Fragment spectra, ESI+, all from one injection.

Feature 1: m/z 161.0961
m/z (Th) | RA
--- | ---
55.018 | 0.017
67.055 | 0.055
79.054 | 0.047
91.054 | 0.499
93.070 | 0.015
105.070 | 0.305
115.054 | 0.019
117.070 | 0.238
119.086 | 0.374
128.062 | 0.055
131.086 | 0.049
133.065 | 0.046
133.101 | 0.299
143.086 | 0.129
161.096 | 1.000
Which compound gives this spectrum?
The ion is C11H13O+. Estimated probability 1.00. Observed at 164 s.
Fragment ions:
- m/z 67.055 C5H7+ (C6H6O lost)
- m/z 79.054 C6H7+ (C5H6O lost)
- m/z 91.054 C7H7+ (C4H6O lost)
- m/z 105.070 C8H9+ (C3H4O lost)
- m/z 117.070 C9H9+ (C2H4O lost)
- m/z 119.086 C9H11+ (C2H2O lost)
- m/z 128.062 C10H8+•
- m/z 131.086 C10H11+ (CH2O lost)
- m/z 133.065 C9H9O+ (C2H4 lost)
- m/z 133.101 C10H13+ (CO lost)
- m/z 143.086 C11H11+ (H2O lost)
- m/z 161.096 C11H13O+ precursor

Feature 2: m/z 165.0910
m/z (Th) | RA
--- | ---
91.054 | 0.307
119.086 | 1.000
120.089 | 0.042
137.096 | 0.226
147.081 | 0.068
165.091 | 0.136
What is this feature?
The ion is C10H13O2+. Estimated probability 1.00. Observed at 164 s.
Fragment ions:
- m/z 91.054 C7H7+ (C3H6O2 lost)
- m/z 119.086 C9H11+ (CH2O2 lost)
- m/z 137.096 C9H13O+ (CO lost)
- m/z 147.081 C10H11O+ (H2O lost)
- m/z 165.091 C10H13O2+ precursor

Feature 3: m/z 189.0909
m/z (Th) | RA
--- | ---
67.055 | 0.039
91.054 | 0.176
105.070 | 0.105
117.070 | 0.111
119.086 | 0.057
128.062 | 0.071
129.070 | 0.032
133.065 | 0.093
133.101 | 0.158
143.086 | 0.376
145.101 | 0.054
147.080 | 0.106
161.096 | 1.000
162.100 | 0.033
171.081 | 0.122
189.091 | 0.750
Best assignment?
The ion is C12H13O2+. Estimated probability 1.00. Observed at 164 s.
Fragment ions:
- m/z 91.054 C7H7+ (C5H6O2 lost)
- m/z 105.070 C8H9+ (C4H4O2 lost)
- m/z 117.070 C9H9+ (C3H4O2 lost)
- m/z 119.086 C9H11+ (C3H2O2 lost)
- m/z 133.065 C9H9O+ (C3H4O lost)
- m/z 133.101 C10H13+ (C2O2 lost)
- m/z 143.086 C11H11+ (CH2O2 lost)
- m/z 145.101 C11H13+ (CO2 lost)
- m/z 147.080 C10H11O+ (C2H2O lost)
- m/z 161.096 C11H13O+ (CO lost)
- m/z 171.081 C12H11O+ (H2O lost)
- m/z 189.091 C12H13O2+ precursor

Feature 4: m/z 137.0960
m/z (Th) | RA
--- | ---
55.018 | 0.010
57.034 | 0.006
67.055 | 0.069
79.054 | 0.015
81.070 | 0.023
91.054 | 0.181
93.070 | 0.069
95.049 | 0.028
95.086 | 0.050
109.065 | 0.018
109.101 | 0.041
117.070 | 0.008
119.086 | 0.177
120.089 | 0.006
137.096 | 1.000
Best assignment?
The ion is C9H13O+. Estimated probability 0.99. Observed at 164 s.
Fragment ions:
- m/z 55.018 C3H3O+ (C6H10 lost)
- m/z 67.055 C5H7+ (C4H6O lost)
- m/z 79.054 C6H7+ (C3H6O lost)
- m/z 81.070 C6H9+ (C3H4O lost)
- m/z 91.054 C7H7+ (C2H6O lost)
- m/z 93.070 C7H9+ (C2H4O lost)
- m/z 95.049 C6H7O+ (C3H6 lost)
- m/z 95.086 C7H11+ (C2H2O lost)
- m/z 109.065 C7H9O+ (C2H4 lost)
- m/z 109.101 C8H13+ (CO lost)
- m/z 119.086 C9H11+ (H2O lost)
- m/z 137.096 C9H13O+ precursor

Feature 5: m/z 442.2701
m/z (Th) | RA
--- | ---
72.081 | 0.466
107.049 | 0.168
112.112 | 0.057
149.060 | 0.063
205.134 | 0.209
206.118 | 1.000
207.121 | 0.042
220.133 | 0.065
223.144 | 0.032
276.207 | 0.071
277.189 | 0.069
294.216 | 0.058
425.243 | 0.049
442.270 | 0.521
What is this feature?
Likely formula C25H35N3O4 ([M+H]+, ion C25H36N3O4+). Class: Phenols. Estimated probability 0.97. Observed at 168 s.
Fragment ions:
- m/z 72.081 C4H10N+
- m/z 107.049 C7H7O+
- m/z 112.112 C7H14N+
- m/z 149.060 C9H9O2+
- m/z 205.134 C12H17N2O+
- m/z 206.118 C12H16NO2+
- m/z 220.133 C13H18NO2+
- m/z 276.207 C16H26N3O+
- m/z 425.243 C25H33N2O4+ (NH3 lost)
- m/z 442.270 C25H36N3O4+ precursor
Possible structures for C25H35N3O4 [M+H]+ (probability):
- NCCCCN(CCCNC(=O)CCc1ccc(O)cc1)C(=O)CCc1ccc(O)cc1 (in silico) 0.17
- O=C(CCc1ccc(O)cc1)NCCCCNCCCNC(=O)CCc1ccc(O)cc1 (in silico) 0.03
- other 0.80

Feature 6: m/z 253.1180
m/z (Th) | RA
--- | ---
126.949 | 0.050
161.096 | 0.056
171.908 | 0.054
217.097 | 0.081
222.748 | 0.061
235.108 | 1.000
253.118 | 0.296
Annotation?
Likely formula C12H16N2O4 ([M+H]+, ion C12H17N2O4+). Estimated probability 0.85. Observed at 169 s.
Fragment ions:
- m/z 161.096 C11H13O+ (CH4N2O3 lost)
- m/z 217.097 C12H13N2O2+ (2 H2O lost)
- m/z 235.108 C12H15N2O3+ (H2O lost)
- m/z 253.118 C12H17N2O4+ precursor
Possible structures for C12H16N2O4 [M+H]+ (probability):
- 3-ethyl-2,5-pyrazinedipropanoic acid, CCc1nc(CCC(=O)O)cnc1CCC(=O)O 0.17
- other 0.83

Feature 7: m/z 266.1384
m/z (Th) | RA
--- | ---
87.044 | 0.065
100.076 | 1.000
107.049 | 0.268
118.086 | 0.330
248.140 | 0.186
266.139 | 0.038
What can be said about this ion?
The ion is C14H20NO4+. Estimated probability 1.00. Observed at 171 s.
Fragment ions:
- m/z 87.044 C4H7O2+
- m/z 100.076 C5H10NO+
- m/z 107.049 C7H7O+
- m/z 118.086 C5H12NO2+
- m/z 266.139 C14H20NO4+ precursor

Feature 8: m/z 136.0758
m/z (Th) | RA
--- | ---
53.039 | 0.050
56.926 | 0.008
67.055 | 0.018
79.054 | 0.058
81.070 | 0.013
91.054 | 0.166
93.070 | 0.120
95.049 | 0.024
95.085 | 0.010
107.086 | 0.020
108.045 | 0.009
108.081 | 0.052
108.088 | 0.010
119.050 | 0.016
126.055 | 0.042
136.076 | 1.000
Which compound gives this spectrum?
The ion is C8H10NO+. Estimated probability 1.00. Observed at 171 s.
Fragment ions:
- m/z 53.039 C4H5+ (C4H5NO lost)
- m/z 67.055 C5H7+ (C3H3NO lost)
- m/z 79.054 C6H7+ (C2H3NO lost)
- m/z 81.070 C6H9+ (C2HNO lost)
- m/z 91.054 C7H7+ (CH3NO lost)
- m/z 93.070 C7H9+ (HNCO lost)
- m/z 95.049 C6H7O+ (C2H3N lost)
- m/z 108.045 C6H6NO+ (C2H4 lost)
- m/z 108.081 C7H10N+ (CO lost)
- m/z 119.050 C8H7O+ (NH3 lost)
- m/z 136.076 C8H10NO+ precursor

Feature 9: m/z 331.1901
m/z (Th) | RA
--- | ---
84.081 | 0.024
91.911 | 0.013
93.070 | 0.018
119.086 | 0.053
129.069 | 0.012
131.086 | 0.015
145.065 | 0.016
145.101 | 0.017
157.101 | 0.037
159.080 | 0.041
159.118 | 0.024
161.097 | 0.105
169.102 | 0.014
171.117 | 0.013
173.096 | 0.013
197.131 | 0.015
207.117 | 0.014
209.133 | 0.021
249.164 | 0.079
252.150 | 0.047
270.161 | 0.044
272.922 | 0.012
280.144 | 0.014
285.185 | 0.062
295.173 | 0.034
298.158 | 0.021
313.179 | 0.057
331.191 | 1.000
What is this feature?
Formula only (level 4): ion C20H27O4+; adduct uncertain. Observed at 173 s.
Fragment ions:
- m/z 93.070 C7H9+
- m/z 119.086 C9H11+
- m/z 129.069 C10H9+
- m/z 131.086 C10H11+
- m/z 145.065 C10H9O+
- m/z 145.101 C11H13+
- m/z 157.101 C12H13+
- m/z 159.080 C11H11O+
- m/z 159.118 C12H15+
- m/z 161.097 C11H13O+
- m/z 169.102 C13H13+
- m/z 171.117 C13H15+
- m/z 173.096 C12H13O+
- m/z 209.133 C16H17+
- m/z 249.164 C19H21+ (CH6O4 lost)
- m/z 252.150 C18H20O+•
- m/z 270.161 C18H22O2+•
- m/z 285.185 C19H25O2+ (CH2O2 lost)
- m/z 298.158 C19H22O3+•
- m/z 313.179 C20H25O3+ (H2O lost)
- m/z 331.191 C20H27O4+ precursor

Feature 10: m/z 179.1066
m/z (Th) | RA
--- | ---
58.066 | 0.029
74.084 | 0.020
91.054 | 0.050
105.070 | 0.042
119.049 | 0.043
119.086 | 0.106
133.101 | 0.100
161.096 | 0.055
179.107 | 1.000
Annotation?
Likely formula C11H14O2 ([M+H]+, ion C11H15O2+). Estimated probability 0.75. Observed at 177 s.
Fragment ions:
- m/z 91.054 C7H7+ (C4H8O2 lost)
- m/z 105.070 C8H9+ (C3H6O2 lost)
- m/z 119.049 C8H7O+ (C3H8O lost)
- m/z 119.086 C9H11+ (C2H4O2 lost)
- m/z 133.101 C10H13+ (CH2O2 lost)
- m/z 161.096 C11H13O+ (H2O lost)
- m/z 179.107 C11H15O2+ precursor

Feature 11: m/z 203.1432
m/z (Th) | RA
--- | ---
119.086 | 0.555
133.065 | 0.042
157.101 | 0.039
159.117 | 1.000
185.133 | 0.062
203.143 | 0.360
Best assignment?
The ion is C14H19O+. May be an in-source fragment. Estimated probability 0.99. Observed at 177 s.
Fragment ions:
- m/z 119.086 C9H11+ (C5H8O lost)
- m/z 133.065 C9H9O+ (C5H10 lost)
- m/z 159.117 C12H15+ (C2H4O lost)
- m/z 185.133 C14H17+ (H2O lost)
- m/z 203.143 C14H19O+ precursor

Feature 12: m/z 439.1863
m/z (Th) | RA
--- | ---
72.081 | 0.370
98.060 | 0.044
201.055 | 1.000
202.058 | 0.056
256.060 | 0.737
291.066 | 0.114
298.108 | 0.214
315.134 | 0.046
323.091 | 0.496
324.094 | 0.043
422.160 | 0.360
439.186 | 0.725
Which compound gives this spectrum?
Ion formula probably C24H27N2O6+. Estimated probability 0.88. Observed at 178 s.
Fragment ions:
- m/z 72.081 C4H10N+
- m/z 98.060 C5H8NO+
- m/z 201.055 C12H9O3+
- m/z 256.060 C14H10NO4+
- m/z 291.066 C18H11O4+
- m/z 298.108 C17H16NO4+
- m/z 315.134 C17H19N2O4+
- m/z 323.091 C19H15O5+
- m/z 422.160 C24H24NO6+ (NH3 lost)
- m/z 439.186 C24H27N2O6+ precursor

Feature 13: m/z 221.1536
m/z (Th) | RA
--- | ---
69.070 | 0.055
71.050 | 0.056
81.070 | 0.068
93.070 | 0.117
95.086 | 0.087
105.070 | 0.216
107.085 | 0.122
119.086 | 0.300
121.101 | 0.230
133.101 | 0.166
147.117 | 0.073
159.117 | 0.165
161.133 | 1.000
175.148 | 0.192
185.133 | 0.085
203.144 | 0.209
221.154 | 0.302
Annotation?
Likely formula C14H20O2 ([M+H]+, ion C14H21O2+). Estimated probability 0.85. Observed at 178 s.
Fragment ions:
- m/z 69.070 C5H9+
- m/z 71.050 C4H7O+
- m/z 81.070 C6H9+
- m/z 93.070 C7H9+
- m/z 95.086 C7H11+
- m/z 105.070 C8H9+
- m/z 107.085 C8H11+
- m/z 119.086 C9H11+
- m/z 121.101 C9H13+
- m/z 133.101 C10H13+ (C4H8O2 lost)
- m/z 147.117 C11H15+ (C3H6O2 lost)
- m/z 159.117 C12H15+ (C2H6O2 lost)
- m/z 161.133 C12H17+ (C2H4O2 lost)
- m/z 175.148 C13H19+ (CH2O2 lost)
- m/z 185.133 C14H17+ (2 H2O lost)
- m/z 203.144 C14H19O+ (H2O lost)
- m/z 221.154 C14H21O2+ precursor

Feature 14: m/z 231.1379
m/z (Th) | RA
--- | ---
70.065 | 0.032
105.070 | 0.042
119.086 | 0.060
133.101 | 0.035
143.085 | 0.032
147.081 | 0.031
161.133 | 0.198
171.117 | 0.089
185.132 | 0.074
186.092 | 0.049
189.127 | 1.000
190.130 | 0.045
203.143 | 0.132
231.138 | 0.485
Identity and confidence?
The ion is C15H19O2+. Estimated probability 1.00. Observed at 178 s.
Fragment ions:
- m/z 105.070 C8H9+
- m/z 119.086 C9H11+
- m/z 161.133 C12H17+ (C3H2O2 lost)
- m/z 171.117 C13H15+ (C2H4O2 lost)
- m/z 185.132 C14H17+ (CH2O2 lost)
- m/z 189.127 C13H17O+ (C2H2O lost)
- m/z 203.143 C14H19O+ (CO lost)
- m/z 231.138 C15H19O2+ precursor

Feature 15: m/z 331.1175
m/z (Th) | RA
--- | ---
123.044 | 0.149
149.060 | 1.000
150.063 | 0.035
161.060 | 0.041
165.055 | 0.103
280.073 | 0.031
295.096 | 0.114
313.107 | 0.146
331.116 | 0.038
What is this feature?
Likely formula C18H18O6 ([M+H]+, ion C18H19O6+). Class: Furanoid lignans. Estimated probability 0.99. Observed at 180 s.
Fragment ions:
- m/z 123.044 C7H7O2+
- m/z 149.060 C9H9O2+
- m/z 161.060 C10H9O2+
- m/z 165.055 C9H9O3+
- m/z 295.096 C18H15O4+ (2 H2O lost)
- m/z 313.107 C18H17O5+ (H2O lost)
- m/z 331.116 C18H19O6+ precursor
Possible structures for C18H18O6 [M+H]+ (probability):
- 3,4-bis[(3,4-dihydroxyphenyl)methyl]oxolan-2-one, O=C1OCC(Cc2ccc(O)c(O)c2)C1Cc1ccc(O)c(O)c1 0.13
- O=C1OCC(Cc2cc(O)cc(O)c2)C1Cc1cc(O)cc(O)c1 (in silico) 0.06
- other 0.81

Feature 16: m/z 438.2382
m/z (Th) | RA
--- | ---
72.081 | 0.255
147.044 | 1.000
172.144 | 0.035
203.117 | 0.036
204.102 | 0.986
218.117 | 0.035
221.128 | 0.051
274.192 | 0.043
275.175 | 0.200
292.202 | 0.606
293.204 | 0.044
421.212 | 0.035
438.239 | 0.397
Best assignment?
Tentative: Dicoumaroyl Spermidine (C25H31N3O4, [M+H]+), O=C(C=Cc1ccc(O)cc1)NCCCCNCCCNC(=O)C=Cc1ccc(O)cc1, or a close isomer. Observed at 181 s.
Fragment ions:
- m/z 72.081 C4H10N+
- m/z 147.044 C9H7O2+
- m/z 172.144 C8H18N3O+
- m/z 203.117 C12H15N2O+
- m/z 204.102 C12H14NO2+
- m/z 221.128 C12H17N2O2+
- m/z 274.192 C16H24N3O+
- m/z 275.175 C16H23N2O2+
- m/z 292.202 C16H26N3O2+
- m/z 421.212 C25H29N2O4+ (NH3 lost)
- m/z 438.239 C25H32N3O4+ precursor

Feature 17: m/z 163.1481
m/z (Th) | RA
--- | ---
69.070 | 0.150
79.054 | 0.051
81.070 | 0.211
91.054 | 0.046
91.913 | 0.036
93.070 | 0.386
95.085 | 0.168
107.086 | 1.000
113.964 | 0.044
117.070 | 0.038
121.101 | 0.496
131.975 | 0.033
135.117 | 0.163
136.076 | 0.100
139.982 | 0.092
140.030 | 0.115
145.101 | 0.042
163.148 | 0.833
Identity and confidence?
The ion is C12H19+. Estimated probability 0.99. Observed at 184 s.
Fragment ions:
- m/z 69.070 C5H9+ (C7H10 lost)
- m/z 79.054 C6H7+ (C6H12 lost)
- m/z 81.070 C6H9+ (C6H10 lost)
- m/z 91.054 C7H7+ (C5H12 lost)
- m/z 93.070 C7H9+ (C5H10 lost)
- m/z 95.085 C7H11+ (C5H8 lost)
- m/z 107.086 C8H11+ (C4H8 lost)
- m/z 121.101 C9H13+ (C3H6 lost)
- m/z 135.117 C10H15+ (C2H4 lost)
- m/z 163.148 C12H19+ precursor

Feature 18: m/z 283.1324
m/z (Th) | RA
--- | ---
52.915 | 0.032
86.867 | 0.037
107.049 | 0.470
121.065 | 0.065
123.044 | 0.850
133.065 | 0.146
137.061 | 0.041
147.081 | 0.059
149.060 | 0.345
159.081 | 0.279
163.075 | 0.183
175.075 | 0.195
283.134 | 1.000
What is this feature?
The ion is C18H19O3+. Estimated probability 0.99. Observed at 187 s.
Fragment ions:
- m/z 107.049 C7H7O+
- m/z 121.065 C8H9O+
- m/z 123.044 C7H7O2+
- m/z 133.065 C9H9O+
- m/z 147.081 C10H11O+
- m/z 149.060 C9H9O2+
- m/z 159.081 C11H11O+
- m/z 163.075 C10H11O2+
- m/z 175.075 C11H11O2+
- m/z 283.134 C18H19O3+ precursor

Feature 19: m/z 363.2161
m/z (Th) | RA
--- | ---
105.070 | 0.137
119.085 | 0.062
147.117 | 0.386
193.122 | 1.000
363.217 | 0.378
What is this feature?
Likely formula C21H30O5 ([M+H]+, ion C21H31O5+). Estimated probability 0.73. Observed at 187 s.
Fragment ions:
- m/z 105.070 C8H9+
- m/z 119.085 C9H11+
- m/z 147.117 C11H15+
- m/z 193.122 C12H17O2+
- m/z 363.217 C21H31O5+ precursor

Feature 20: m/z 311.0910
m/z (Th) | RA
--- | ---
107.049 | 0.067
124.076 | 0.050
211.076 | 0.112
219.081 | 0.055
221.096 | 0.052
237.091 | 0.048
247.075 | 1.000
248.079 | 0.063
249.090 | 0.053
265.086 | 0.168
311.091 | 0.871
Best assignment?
Likely formula C18H14O5 ([M+H]+, ion C18H15O5+). Estimated probability 0.97. Observed at 191 s.
Fragment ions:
- m/z 107.049 C7H7O+
- m/z 211.076 C14H11O2+
- m/z 219.081 C16H11O+ (C2H4O4 lost)
- m/z 221.096 C16H13O+ (C2H2O4 lost)
- m/z 237.091 C16H13O2+ (C2H2O3 lost)
- m/z 247.075 C17H11O2+ (CH2O2 + H2O lost)
- m/z 249.090 C17H13O2+ (CH2O3 lost)
- m/z 265.086 C17H13O3+ (CH2O2 lost)
- m/z 311.091 C18H15O5+ precursor

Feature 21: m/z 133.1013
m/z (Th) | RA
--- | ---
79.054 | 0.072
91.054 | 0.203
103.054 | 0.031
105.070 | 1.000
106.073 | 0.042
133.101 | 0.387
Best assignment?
The ion is C10H13+. Estimated probability 1.00. Observed at 192 s.
Fragment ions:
- m/z 79.054 C6H7+ (C4H6 lost)
- m/z 91.054 C7H7+ (C3H6 lost)
- m/z 105.070 C8H9+ (C2H4 lost)
- m/z 133.101 C10H13+ precursor

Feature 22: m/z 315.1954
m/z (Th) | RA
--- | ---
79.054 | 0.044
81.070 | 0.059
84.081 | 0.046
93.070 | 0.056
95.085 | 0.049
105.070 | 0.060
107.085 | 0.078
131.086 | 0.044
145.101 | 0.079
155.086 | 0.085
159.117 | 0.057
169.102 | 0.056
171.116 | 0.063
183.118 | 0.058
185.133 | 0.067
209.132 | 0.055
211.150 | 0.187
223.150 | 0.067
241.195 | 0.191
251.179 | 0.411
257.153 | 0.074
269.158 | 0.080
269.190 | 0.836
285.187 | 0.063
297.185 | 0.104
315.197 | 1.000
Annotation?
The ion is C20H27O3+. Estimated probability 1.00. Observed at 192 s.
Fragment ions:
- m/z 79.054 C6H7+
- m/z 81.070 C6H9+
- m/z 93.070 C7H9+
- m/z 95.085 C7H11+
- m/z 105.070 C8H9+
- m/z 107.085 C8H11+
- m/z 131.086 C10H11+
- m/z 145.101 C11H13+
- m/z 155.086 C12H11+
- m/z 159.117 C12H15+
- m/z 169.102 C13H13+
- m/z 171.116 C13H15+
- m/z 183.118 C14H15+
- m/z 185.133 C14H17+
- m/z 209.132 C16H17+
- m/z 241.195 C18H25+ (C2H2O3 lost)
- m/z 251.179 C19H23+ (CH2O2 + H2O lost)
- m/z 257.153 C17H21O2+ (C3H6O lost)
- m/z 269.190 C19H25O+ (CH2O2 lost)
- m/z 297.185 C20H25O2+ (H2O lost)
- m/z 315.197 C20H27O3+ precursor

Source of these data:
Species: Mus musculus
Instrument: Q Exactive
Time: day -1
Setting: normal light:dark cycle
Latitude and longitude as deposited: 40.10 N, 107.25 W
Material: feces
Method: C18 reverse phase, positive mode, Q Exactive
Social defeat: SHC
Strain: C57BL/6N
Treatment: vehicle (borate-buffered saline)
Project: ONR Primary - Stool
MassIVE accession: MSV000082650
